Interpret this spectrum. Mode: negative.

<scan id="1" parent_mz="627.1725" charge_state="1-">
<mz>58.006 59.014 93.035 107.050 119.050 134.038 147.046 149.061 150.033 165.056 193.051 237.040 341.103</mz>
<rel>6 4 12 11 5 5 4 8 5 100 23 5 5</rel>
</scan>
Ion C31H31O14-; neutral C31H32O14, RDBE 16; structure open. CE 27.5.

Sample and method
Species named by the depositors: Amorpha fruticosa
Acquired on: Q Exactive
Study: Reference metabolome of Amorpha fruticosa, several tissues, redundant spectra removed
